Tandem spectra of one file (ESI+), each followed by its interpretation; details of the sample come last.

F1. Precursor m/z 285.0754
[68.9978,43] [C3HO2+] [173.0591,104] [C11H9O2+ (loss of C5H4O3)] [187.0746,69] [199.0747,87] [C13H11O2+ (loss of C3H2O3)] [201.0539,999] [C12H9O3+ (loss of C4H4O2)] [211.0742,158] [C14H11O2+ (loss of C2H2O3)] [215.0693,652] [C13H11O3+ (loss of C3H2O2)] [239.0689,295] [C15H11O3+ (loss of CH2O2)] [243.0635,177] [C14H11O4+ (loss of C2H2O)] [261.0749,406] [267.0641,761] [C16H11O4+ (loss of H2O)] [285.0749,496] [C16H13O5+ (precursor)]
Annotation: C16H12O5, [M+H]+: 2-(4,5-dihydroxy-2-methylnaphthalen-1-yl)-6-hydroxypyran-4-one or an isomer (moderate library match). Cc1cc(O)c2c(O)cccc2c1-c1cc(=O)cc(O)o1 Ambiguous: Dehydromutactin (Cc1cc(O)c2c(O)cccc2c1-c1cc(O)cc(=O)o1) fits too. tR 1776 s.

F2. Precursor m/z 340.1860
[58.0660,75] [C3H8N+] [69.0342,413] [C4H5O+] [86.0966,56] [C5H12N+] [98.0606,254] [C5H8NO+] [122.0601,98] [C7H8NO+] [138.0905,362] [C8H12NO+] [152.0527,64] [158.1168,79] [C8H16NO2+ (loss of C8H10N2O3)] [165.1027,74] [C9H13N2O+ (loss of C7H13NO4)] [169.1344,76] [181.0963,311] [C9H13N2O2+ (loss of C7H13NO3)] [197.1275,534] [C10H17N2O2+ (loss of C6H9NO3)] [199.1073,81] [C9H15N2O3+ (loss of C7H11NO2)] [208.0789,207] [226.0898,118] [227.0701,75] [243.1333,999] [C11H19N2O4+ (loss of C5H7NO)] [253.1541,142] [C13H21N2O3+ (loss of C3H5NO2)] [276.1952,92] [297.1799,306] [C15H25N2O4+ (loss of HNCO)] [323.1598,446] [C16H23N2O5+ (loss of NH3)] [340.1846,290] [C16H26N3O5+ (precursor)]
Annotation: Composition C16H26N3O5+; not identified further. Estimated probability 0.95. tR 1776 s.

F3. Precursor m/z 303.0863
[187.0747,149] [C12H11O2+ (loss of C4H4O4)] [215.0694,999] [C13H11O3+ (loss of C3H4O3)] [243.0641,73] [C14H11O4+ (loss of C2H4O2)] [261.0747,543] [C14H13O5+ (loss of C2H2O)]
Annotation: Composition C16H15O6+; not identified further. Estimated probability 1.00. tR 1777 s.

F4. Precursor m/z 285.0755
[68.9977,47] [C3HO2+] [147.1425,44] [173.0593,90] [C11H9O2+ (loss of C5H4O3)] [175.0748,70] [187.0745,91] [199.0750,145] [C13H11O2+ (loss of C3H2O3)] [201.0540,999] [C12H9O3+ (loss of C4H4O2)] [211.0741,211] [C14H11O2+ (loss of C2H2O3)] [215.0693,528] [C13H11O3+ (loss of C3H2O2)] [239.0693,382] [C15H11O3+ (loss of CH2O2)] [243.0642,253] [C14H11O4+ (loss of C2H2O)] [261.0750,299] [267.0642,920] [C16H11O4+ (loss of H2O)] [285.0742,526] [C16H13O5+ (precursor)]
Annotation: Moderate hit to 2-(4,5-dihydroxy-2-methylnaphthalen-1-yl)-6-hydroxypyran-4-one, c1ccc2c(-c3cc(=O)cc(O)o3)c(C)cc(O)c2c1O; C16H12O5 as [M+H]+. The formula is firmer than the structure. The spectrum does not separate it from Dehydromutactin (Cc1cc(O)c2c(O)cccc2c1-c1cc(O)cc(=O)o1). tR 1777 s.

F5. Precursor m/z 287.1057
[86.0967,48] [C5H12N+] [156.0105,115] [C6H6NO2S+ (loss of C6H13NO2)] [173.0373,76] [C6H9N2O2S+ (loss of C6H10O2)] [174.0213,655] [C6H8NO3S+ (loss of C6H11NO)] [185.0371,143] [C7H9N2O2S+ (loss of C5H10O2)] [223.0889,164] [C11H15N2OS+ (loss of CH2O2 + H2O)] [227.0695,60] [241.0995,999] [C11H17N2O2S+ (loss of CH2O2)]
Annotation: Ion C12H19N2O4S+; neutral C12H18N2O4S, RDBE 5; structure open. tR 1779 s.

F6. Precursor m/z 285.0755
[67.0069,42] [111.0082,54] [C5H3O3+ (loss of C11H10O2)] [173.0586,75] [C11H9O2+ (loss of C5H4O3)] [187.0741,103] [199.0741,110] [C13H11O2+ (loss of C3H2O3)] [201.0539,999] [C12H9O3+ (loss of C4H4O2)] [211.0747,238] [C14H11O2+ (loss of C2H2O3)] [215.0696,415] [C13H11O3+ (loss of C3H2O2)] [225.0531,59] [C14H9O3+ (loss of C2H4O2)] [239.0684,280] [C15H11O3+ (loss of CH2O2)] [239.1154,47] [243.0638,237] [C14H11O4+ (loss of C2H2O)] [249.0539,47] [C16H9O3+ (loss of 2 H2O)] [261.0743,221] [267.0641,841] [C16H11O4+ (loss of H2O)] [285.0747,513] [C16H13O5+ (precursor)]
Annotation: [M+H]+ of C16H12O5. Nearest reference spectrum 2-(4,5-dihydroxy-2-methylnaphthalen-1-yl)-6-hydroxypyran-4-one, Cc1cc(O)c2c(O)cccc2c1-c1cc(=O)cc(O)o1; the fit is partial, so an isomer is as likely. Alternative with the same formula: Dehydromutactin (Cc1cc(O)c2c(O)cccc2c1-c1cc(O)cc(=O)o1). tR 1779 s.

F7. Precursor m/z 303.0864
[187.0747,171] [C12H11O2+ (loss of C4H4O4)] [215.0694,999] [C13H11O3+ (loss of C3H4O3)] [243.0643,61] [C14H11O4+ (loss of C2H4O2)] [261.0747,562] [C14H13O5+ (loss of C2H2O)] [285.0738,45] [C16H13O5+ (loss of H2O)]
Annotation: Composition C16H15O6+; not identified further. Estimated probability 1.00. tR 1779 s.

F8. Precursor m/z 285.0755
[90.8730,40] [173.0593,123] [C11H9O2+ (loss of C5H4O3)] [175.0748,80] [187.0744,68] [199.0749,87] [C13H11O2+ (loss of C3H2O3)] [201.0539,999] [C12H9O3+ (loss of C4H4O2)] [211.0745,147] [C14H11O2+ (loss of C2H2O3)] [215.0690,298] [C13H11O3+ (loss of C3H2O2)] [227.0353,49] [239.0688,322] [C15H11O3+ (loss of CH2O2)] [243.0642,247] [C14H11O4+ (loss of C2H2O)] [250.9345,41] [261.0747,166] [267.0642,961] [C16H11O4+ (loss of H2O)] [267.3208,46] [285.0746,640] [C16H13O5+ (precursor)]
Annotation: [M+H]+ of C16H12O5. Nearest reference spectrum 2-(4,5-dihydroxy-2-methylnaphthalen-1-yl)-6-hydroxypyran-4-one, Cc1cc(O)c2c(O)cccc2c1-c1cc(=O)cc(O)o1; the fit is partial, so an isomer is as likely. Ambiguous: Dehydromutactin (Cc1cc(O)c2c(O)cccc2c1-c1cc(O)cc(=O)o1) fits too. tR 1780 s.

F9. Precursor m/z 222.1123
[67.0550,55] [C5H7+ (loss of C7H9NO3)] [69.0342,278] [C4H5O+ (loss of C8H11NO2)] [82.0656,510] [C5H8N+ (loss of C7H8O3)] [94.0655,190] [C6H8N+ (loss of C6H8O3)] [95.0494,67] [C6H7O+ (loss of C6H9NO2)] [110.0602,467] [C6H8NO+ (loss of C6H8O2)] [113.0598,185] [C6H9O2+ (loss of C6H7NO)] [136.0754,68] [C8H10NO+ (loss of C4H6O2)] [138.0546,938] [C7H8NO2+ (loss of C5H8O)] [148.1115,357] [C10H14N+ (loss of C2H2O3)] [162.0902,82] [C10H12NO+ (loss of C2H4O2)] [176.1062,186] [C11H14NO+ (loss of CH2O2)] [178.0861,76] [C10H12NO2+ (loss of C2H4O)] [179.1542,39] [180.0648,111] [C9H10NO3+ (loss of C3H6)] [180.1004,53] [C10H14NO2+ (loss of C2H2O)] [194.1172,787] [C11H16NO2+ (loss of CO)] [204.1008,437] [C12H14NO2+ (loss of H2O)] [222.1117,999] [C12H16NO3+ (precursor)]
Annotation: Ion C12H16NO3+, likely [M+H]+ of C12H15NO3; structure open. Estimated probability 0.79. tR 1780 s.

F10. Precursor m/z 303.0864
[187.0747,164] [C12H11O2+ (loss of C4H4O4)] [215.0694,999] [C13H11O3+ (loss of C3H4O3)] [243.0643,62] [C14H11O4+ (loss of C2H4O2)] [261.0747,616] [C14H13O5+ (loss of C2H2O)] [285.0743,43] [C16H13O5+ (loss of H2O)]
Annotation: Composition C16H15O6+; not identified further. Estimated probability 1.00. tR 1781 s.

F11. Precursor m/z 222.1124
[69.0341,270] [C4H5O+ (loss of C8H11NO2)] [71.0498,84] [C4H7O+ (loss of C8H9NO2)] [82.0656,463] [C5H8N+ (loss of C7H8O3)] [94.0652,150] [C6H8N+ (loss of C6H8O3)] [95.0494,71] [C6H7O+ (loss of C6H9NO2)] [110.0600,593] [C6H8NO+ (loss of C6H8O2)] [113.0596,249] [C6H9O2+ (loss of C6H7NO)] [136.0756,81] [C8H10NO+ (loss of C4H6O2)] [138.0545,999] [C7H8NO2+ (loss of C5H8O)] [148.1114,371] [C10H14N+ (loss of C2H2O3)] [152.0697,78] [C8H10NO2+ (loss of C4H6O)] [160.2064,40] [162.0907,101] [C10H12NO+ (loss of C2H4O2)] [164.0698,51] [C9H10NO2+ (loss of C3H6O)] [176.1064,279] [C11H14NO+ (loss of CH2O2)] [180.0646,69] [C9H10NO3+ (loss of C3H6)] [180.1008,55] [C10H14NO2+ (loss of C2H2O)] [187.0844,45] [194.1170,820] [C11H16NO2+ (loss of CO)] [204.1009,454] [C12H14NO2+ (loss of H2O)] [222.1118,850] [C12H16NO3+ (precursor)]
Annotation: Ion C12H16NO3+, likely [M+H]+ of C12H15NO3; structure open. Estimated probability 0.78. tR 1781 s.
Ranked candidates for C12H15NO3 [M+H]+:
CCC(C)C1C(=O)OCc2ccc(C=O)n21 0.42
Cc1ccc(C=O)n1C1C(=O)OC(C)C1C (in silico) 0.03
something else 0.55

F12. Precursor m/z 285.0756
[173.0593,89] [C11H9O2+ (loss of C5H4O3)] [175.0751,60] [187.0742,50] [199.0740,53] [C13H11O2+ (loss of C3H2O3)] [201.0539,999] [C12H9O3+ (loss of C4H4O2)] [211.0750,143] [C14H11O2+ (loss of C2H2O3)] [215.0696,161] [C13H11O3+ (loss of C3H2O2)] [239.0692,266] [C15H11O3+ (loss of CH2O2)] [243.0643,165] [C14H11O4+ (loss of C2H2O)] [261.0753,126] [267.0638,716] [C16H11O4+ (loss of H2O)] [285.0745,408] [C16H13O5+ (precursor)]
Annotation: C16H12O5, [M+H]+: 2-(4,5-dihydroxy-2-methylnaphthalen-1-yl)-6-hydroxypyran-4-one or an isomer (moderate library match). Cc1cc(O)c2c(O)cccc2c1-c1cc(=O)cc(O)o1 The spectrum does not separate it from Dehydromutactin (Cc1cc(O)c2c(O)cccc2c1-c1cc(O)cc(=O)o1). tR 1782 s.

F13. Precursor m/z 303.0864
[187.0747,177] [C12H11O2+ (loss of C4H4O4)] [215.0694,999] [C13H11O3+ (loss of C3H4O3)] [243.0640,68] [C14H11O4+ (loss of C2H4O2)] [261.0748,532] [C14H13O5+ (loss of C2H2O)]
Annotation: Composition C16H15O6+; not identified further. Estimated probability 1.00. tR 1782 s.

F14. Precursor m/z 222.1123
[67.0550,43] [C5H7+ (loss of C7H9NO3)] [69.0342,289] [C4H5O+ (loss of C8H11NO2)] [82.0656,456] [C5H8N+ (loss of C7H8O3)] [94.0653,131] [C6H8N+ (loss of C6H8O3)] [95.0497,73] [C6H7O+ (loss of C6H9NO2)] [110.0602,526] [C6H8NO+ (loss of C6H8O2)] [113.0596,192] [C6H9O2+ (loss of C6H7NO)] [136.0752,74] [C8H10NO+ (loss of C4H6O2)] [138.0546,999] [C7H8NO2+ (loss of C5H8O)] [148.1116,335] [C10H14N+ (loss of C2H2O3)] [152.0698,59] [C8H10NO2+ (loss of C4H6O)] [162.0910,104] [C10H12NO+ (loss of C2H4O2)] [164.0695,55] [C9H10NO2+ (loss of C3H6O)] [176.1064,146] [C11H14NO+ (loss of CH2O2)] [178.0867,54] [C10H12NO2+ (loss of C2H4O)] [180.0646,105] [C9H10NO3+ (loss of C3H6)] [194.1169,855] [C11H16NO2+ (loss of CO)] [204.1016,411] [C12H14NO2+ (loss of H2O)] [222.1117,852] [C12H16NO3+ (precursor)]
Annotation: Ion C12H16NO3+, likely [M+H]+ of C12H15NO3; structure open. Estimated probability 0.79. tR 1783 s.
Ranked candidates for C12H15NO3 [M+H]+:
CCC(C)C1C(=O)OCc2ccc(C=O)n21 0.42
Cc1ccc(C=O)n1C1C(=O)OC(C)C1C (in silico) 0.03
something else 0.55

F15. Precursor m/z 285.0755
[68.9978,50] [C3HO2+] [111.0075,43] [C5H3O3+ (loss of C11H10O2)] [155.0716,41] [173.0593,80] [C11H9O2+ (loss of C5H4O3)] [181.9942,42] [199.0745,53] [C13H11O2+ (loss of C3H2O3)] [201.0541,999] [C12H9O3+ (loss of C4H4O2)] [211.0744,151] [C14H11O2+ (loss of C2H2O3)] [215.0692,193] [C13H11O3+ (loss of C3H2O2)] [239.0694,329] [C15H11O3+ (loss of CH2O2)] [243.0648,215] [C14H11O4+ (loss of C2H2O)] [261.0748,139] [267.0638,873] [C16H11O4+ (loss of H2O)] [267.0910,63] [285.0741,496] [C16H13O5+ (precursor)]
Annotation: [M+H]+ of C16H12O5. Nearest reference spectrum 2-(4,5-dihydroxy-2-methylnaphthalen-1-yl)-6-hydroxypyran-4-one, Cc1cc(O)c2c(O)cccc2c1-c1cc(=O)cc(O)o1; the fit is partial, so an isomer is as likely. The isomer Dehydromutactin (Cc1cc(O)c2c(O)cccc2c1-c1cc(O)cc(=O)o1) fits about as well. tR 1783 s.

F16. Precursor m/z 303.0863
[187.0745,164] [C12H11O2+ (loss of C4H4O4)] [215.0694,999] [C13H11O3+ (loss of C3H4O3)] [243.0643,77] [C14H11O4+ (loss of C2H4O2)] [261.0747,549] [C14H13O5+ (loss of C2H2O)] [285.0750,41] [C16H13O5+ (loss of H2O)]
Annotation: Composition C16H15O6+; not identified further. Estimated probability 1.00. tR 1783 s.

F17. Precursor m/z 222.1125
[67.0550,67] [C5H7+ (loss of C7H9NO3)] [69.0341,237] [C4H5O+ (loss of C8H11NO2)] [71.0497,48] [C4H7O+ (loss of C8H9NO2)] [82.0656,443] [C5H8N+ (loss of C7H8O3)] [94.0654,152] [C6H8N+ (loss of C6H8O3)] [95.0495,85] [C6H7O+ (loss of C6H9NO2)] [110.0601,547] [C6H8NO+ (loss of C6H8O2)] [113.0597,220] [C6H9O2+ (loss of C6H7NO)] [136.0755,43] [C8H10NO+ (loss of C4H6O2)] [138.0545,999] [C7H8NO2+ (loss of C5H8O)] [148.1114,412] [C10H14N+ (loss of C2H2O3)] [152.0703,48] [C8H10NO2+ (loss of C4H6O)] [162.0906,92] [C10H12NO+ (loss of C2H4O2)] [176.1066,148] [C11H14NO+ (loss of CH2O2)] [178.0856,43] [C10H12NO2+ (loss of C2H4O)] [180.0648,54] [C9H10NO3+ (loss of C3H6)] [180.1007,43] [C10H14NO2+ (loss of C2H2O)] [194.1168,822] [C11H16NO2+ (loss of CO)] [204.1009,305] [C12H14NO2+ (loss of H2O)] [222.1116,745] [C12H16NO3+ (precursor)]
Annotation: Ion C12H16NO3+, likely [M+H]+ of C12H15NO3; structure open. Estimated probability 0.79. tR 1784 s.
Ranked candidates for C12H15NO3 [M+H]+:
CCC(C)C1C(=O)OCc2ccc(C=O)n21 0.42
Cc1ccc(C=O)n1C1C(=O)OC(C)C1C (in silico) 0.03
something else 0.55

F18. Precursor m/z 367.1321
[59.0500,121] [C3H7O+] [69.0341,608] [C4H5O+] [130.0496,189] [C5H8NO3+] [136.0752,140] [C8H10NO+] [150.0364,133] [C8H8NS+] [152.0524,343] [C8H10NS+] [162.0213,210] [C5H8NO3S+] [168.0474,999] [C8H10NOS+ (loss of C9H13NO4)] [170.0625,86] [C8H12NOS+ (loss of C9H11NO4)] [194.0630,359] [C10H12NOS+ (loss of C7H11NO4)] [204.1011,211] [C12H14NO2+ (loss of C5H9NO3S)] [206.1166,172] [C12H16NO2+ (loss of C5H7NO3S)] [211.0890,75] [C10H15N2OS+ (loss of C7H8O4)] [220.0769,91] [221.0737,92] [C11H13N2OS+ (loss of C6H10O4)] [222.0577,579] [C11H12NO2S+ (loss of C6H11NO3)] [226.0816,70] [236.0737,151] [C12H14NO2S+ (loss of C5H9NO3)] [238.0891,211] [C12H16NO2S+ (loss of C5H7NO3)] [239.0848,361] [C11H15N2O2S+ (loss of C6H8O3)] [281.0942,72] [C13H17N2O3S+ (loss of C4H6O2)] [309.0358,125]
Annotation: Ion C17H23N2O5S+, likely [M+H]+ of C17H22N2O5S; structure open. Likely class: Carboxylic acids and derivatives. Estimated probability 0.90. tR 1784 s.

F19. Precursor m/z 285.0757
[173.0598,110] [C11H9O2+ (loss of C5H4O3)] [175.0750,50] [199.0748,87] [C13H11O2+ (loss of C3H2O3)] [201.0539,999] [C12H9O3+ (loss of C4H4O2)] [211.0758,80] [C14H11O2+ (loss of C2H2O3)] [215.0696,119] [C13H11O3+ (loss of C3H2O2)] [227.0352,42] [239.0695,267] [C15H11O3+ (loss of CH2O2)] [243.0636,197] [C14H11O4+ (loss of C2H2O)] [261.0758,53] [267.0643,804] [C16H11O4+ (loss of H2O)] [285.0749,421] [C16H13O5+ (precursor)]
Annotation: Tentative: 2-(4,5-dihydroxy-2-methylnaphthalen-1-yl)-6-hydroxypyran-4-one (C16H12O5, [M+H]+), Cc1cc(O)c2c(O)cccc2c1-c1cc(=O)cc(O)o1, or a close isomer. Could also be Dehydromutactin (Cc1cc(O)c2c(O)cccc2c1-c1cc(O)cc(=O)o1). tR 1784 s.

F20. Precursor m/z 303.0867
[187.0747,152] [C12H11O2+ (loss of C4H4O4)] [215.0695,999] [C13H11O3+ (loss of C3H4O3)] [243.0643,73] [C14H11O4+ (loss of C2H4O2)] [261.0748,533] [C14H13O5+ (loss of C2H2O)] [285.0755,42] [C16H13O5+ (loss of H2O)]
Annotation: Ion C16H15O6+, likely [M+H]+ of C16H14O6; structure open. Estimated probability 0.97. tR 1785 s.

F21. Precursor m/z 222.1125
[69.0340,222] [C4H5O+ (loss of C8H11NO2)] [71.0498,62] [C4H7O+ (loss of C8H9NO2)] [82.0656,443] [C5H8N+ (loss of C7H8O3)] [94.0655,122] [C6H8N+ (loss of C6H8O3)] [95.0495,97] [C6H7O+ (loss of C6H9NO2)] [110.0600,541] [C6H8NO+ (loss of C6H8O2)] [113.0595,201] [C6H9O2+ (loss of C6H7NO)] [136.0750,65] [C8H10NO+ (loss of C4H6O2)] [138.0546,999] [C7H8NO2+ (loss of C5H8O)] [148.1113,420] [C10H14N+ (loss of C2H2O3)] [152.0695,50] [C8H10NO2+ (loss of C4H6O)] [162.0898,63] [C10H12NO+ (loss of C2H4O2)] [164.0705,47] [C9H10NO2+ (loss of C3H6O)] [176.1067,165] [C11H14NO+ (loss of CH2O2)] [178.0854,42] [C10H12NO2+ (loss of C2H4O)] [180.0650,43] [C9H10NO3+ (loss of C3H6)] [194.1170,891] [C11H16NO2+ (loss of CO)] [204.1012,329] [C12H14NO2+ (loss of H2O)] [222.1116,861] [C12H16NO3+ (precursor)]
Annotation: Ion C12H16NO3+, likely [M+H]+ of C12H15NO3; structure open. Estimated probability 0.79. tR 1785 s.

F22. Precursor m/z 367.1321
[59.0500,130] [C3H7O+] [69.0342,524] [C4H5O+] [88.0396,65] [C3H6NO2+] [112.0397,75] [C5H6NO2+] [130.0499,130] [C5H8NO3+] [136.0756,88] [C8H10NO+] [150.0361,121] [C8H8NS+] [152.0526,343] [C8H10NS+] [162.0220,183] [C5H8NO3S+] [168.0470,999] [C8H10NOS+ (loss of C9H13NO4)] [170.0633,124] [C8H12NOS+ (loss of C9H11NO4)] [194.0626,390] [C10H12NOS+ (loss of C7H11NO4)] [204.1020,163] [C12H14NO2+ (loss of C5H9NO3S)] [206.1171,154] [C12H16NO2+ (loss of C5H7NO3S)] [217.1870,59] [221.0745,118] [C11H13N2OS+ (loss of C6H10O4)] [222.0577,611] [C11H12NO2S+ (loss of C6H11NO3)] [236.0746,164] [C12H14NO2S+ (loss of C5H9NO3)] [238.0893,250] [C12H16NO2S+ (loss of C5H7NO3)] [239.0833,376] [C11H15N2O2S+ (loss of C6H8O3)] [281.0957,117] [C13H17N2O3S+ (loss of C4H6O2)] [310.1030,58]
Annotation: Ion C17H23N2O5S+, likely [M+H]+ of C17H22N2O5S; structure open. Estimated probability 0.91. tR 1786 s.

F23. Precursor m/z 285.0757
[173.0586,69] [C11H9O2+ (loss of C5H4O3)] [201.0538,999] [C12H9O3+ (loss of C4H4O2)] [211.0747,75] [C14H11O2+ (loss of C2H2O3)] [215.0701,57] [C13H11O3+ (loss of C3H2O2)] [227.0334,48] [239.0691,193] [C15H11O3+ (loss of CH2O2)] [243.0639,164] [C14H11O4+ (loss of C2H2O)] [261.0753,61] [267.0643,689] [C16H11O4+ (loss of H2O)] [285.0746,393] [C16H13O5+ (precursor)]
Annotation: [M+H]+ of C16H12O5. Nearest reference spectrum 2-(4,5-dihydroxy-2-methylnaphthalen-1-yl)-6-hydroxypyran-4-one, Cc1cc(O)c2c(O)cccc2c1-c1cc(=O)cc(O)o1; the fit is partial, so an isomer is as likely. Alternative with the same formula: Dehydromutactin (Cc1cc(O)c2c(O)cccc2c1-c1cc(O)cc(=O)o1). tR 1786 s.

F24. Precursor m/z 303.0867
[187.0748,159] [C12H11O2+ (loss of C4H4O4)] [215.0695,999] [C13H11O3+ (loss of C3H4O3)] [243.0641,70] [C14H11O4+ (loss of C2H4O2)] [257.0912,47] [261.0747,553] [C14H13O5+ (loss of C2H2O)]
Annotation: Ion C16H15O6+, likely [M+H]+ of C16H14O6; structure open. Estimated probability 0.97. tR 1786 s.

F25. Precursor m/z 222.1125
[67.0549,46] [C5H7+ (loss of C7H9NO3)] [69.0342,249] [C4H5O+ (loss of C8H11NO2)] [82.0657,541] [C5H8N+ (loss of C7H8O3)] [91.8770,79] [94.0655,139] [C6H8N+ (loss of C6H8O3)] [95.0493,124] [C6H7O+ (loss of C6H9NO2)] [110.0600,609] [C6H8NO+ (loss of C6H8O2)] [113.0598,193] [C6H9O2+ (loss of C6H7NO)] [138.0545,999] [C7H8NO2+ (loss of C5H8O)] [148.1115,434] [C10H14N+ (loss of C2H2O3)] [152.0703,89] [C8H10NO2+ (loss of C4H6O)] [162.0905,88] [C10H12NO+ (loss of C2H4O2)] [176.1065,162] [C11H14NO+ (loss of CH2O2)] [178.0856,67] [C10H12NO2+ (loss of C2H4O)] [180.0651,86] [C9H10NO3+ (loss of C3H6)] [194.1170,760] [C11H16NO2+ (loss of CO)] [204.1014,399] [C12H14NO2+ (loss of H2O)] [222.1116,995] [C12H16NO3+ (precursor)]
Annotation: Ion C12H16NO3+, likely [M+H]+ of C12H15NO3; structure open. Estimated probability 0.79. tR 1787 s.
Ranked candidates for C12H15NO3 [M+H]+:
CCC(C)C1C(=O)OCc2ccc(C=O)n21 0.42
Cc1ccc(C=O)n1C1C(=O)OC(C)C1C (in silico) 0.03
something else 0.55

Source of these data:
Organism or sample type: Streptomyces coelicolor
Instrument: Diones UltiMate 3000
Preparation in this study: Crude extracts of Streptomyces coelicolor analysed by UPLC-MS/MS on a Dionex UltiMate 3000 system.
Project: Streptomyces data August 2019
